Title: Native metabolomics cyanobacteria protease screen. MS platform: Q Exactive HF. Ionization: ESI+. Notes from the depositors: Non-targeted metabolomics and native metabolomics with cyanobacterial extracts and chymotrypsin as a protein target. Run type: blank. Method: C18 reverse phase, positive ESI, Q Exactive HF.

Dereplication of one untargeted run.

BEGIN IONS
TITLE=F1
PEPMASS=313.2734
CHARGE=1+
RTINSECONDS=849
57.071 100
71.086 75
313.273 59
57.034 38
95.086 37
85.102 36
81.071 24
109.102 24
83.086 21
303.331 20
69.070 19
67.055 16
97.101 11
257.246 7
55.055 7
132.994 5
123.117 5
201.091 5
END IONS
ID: Composition C19H37O3+; not identified further. Likely class: Glycerolipids.
Fragment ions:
  55.055: C4H7+
  57.034: C3H5O+
  57.071: C4H9+
  67.055: C5H7+
  69.070: C5H9+
  71.086: C5H11+
  81.071: C6H9+
  83.086: C6H11+
  85.102: C6H13+
  95.086: C7H11+
  97.101: C7H13+
  109.102: C8H13+
  123.117: C9H15+
  313.273: precursor

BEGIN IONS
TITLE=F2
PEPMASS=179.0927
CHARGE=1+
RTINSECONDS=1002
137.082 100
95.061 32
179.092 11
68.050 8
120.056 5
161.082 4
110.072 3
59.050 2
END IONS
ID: Composition C8H11N4O+; not identified further.
Fragment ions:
  68.050: C4H6N+
  95.061: C5H7N2+ (C3H4N2O lost)
  120.056: C6H6N3+ (C2H5NO lost)
  137.082: C6H9N4+ (C2H2O lost)
  161.082: C8H9N4+ (H2O lost)
  179.092: precursor

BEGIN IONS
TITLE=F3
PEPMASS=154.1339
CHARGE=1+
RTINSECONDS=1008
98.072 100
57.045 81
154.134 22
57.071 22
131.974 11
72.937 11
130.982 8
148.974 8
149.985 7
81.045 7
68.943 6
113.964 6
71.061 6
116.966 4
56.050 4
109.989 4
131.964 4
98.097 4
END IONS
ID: C8H16N3+; most likely C8H15N3 as [M+H]+. No structure assigned.
Fragment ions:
  56.050: C3H6N+ (C5H10N2 lost)
  57.045: C2H5N2+ (C6H11N lost)
  57.071: C4H9+ (C4H7N3 lost)
  71.061: C3H7N2+ (C5H9N lost)
  81.045: C4H5N2+ (C4H11N lost)
  98.072: C4H8N3+ (C4H8 lost)
  154.134: precursor

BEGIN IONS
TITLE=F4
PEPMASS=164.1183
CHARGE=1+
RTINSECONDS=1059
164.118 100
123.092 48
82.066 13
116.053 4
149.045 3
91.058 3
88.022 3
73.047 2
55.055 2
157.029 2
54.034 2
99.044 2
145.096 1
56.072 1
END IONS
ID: Composition C9H14N3+; not identified further.
Fragment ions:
  55.055: C4H7+
  82.066: C5H8N+ (C4H6N2 lost)
  123.092: C7H11N2+ (C2H3N lost)
  164.118: precursor
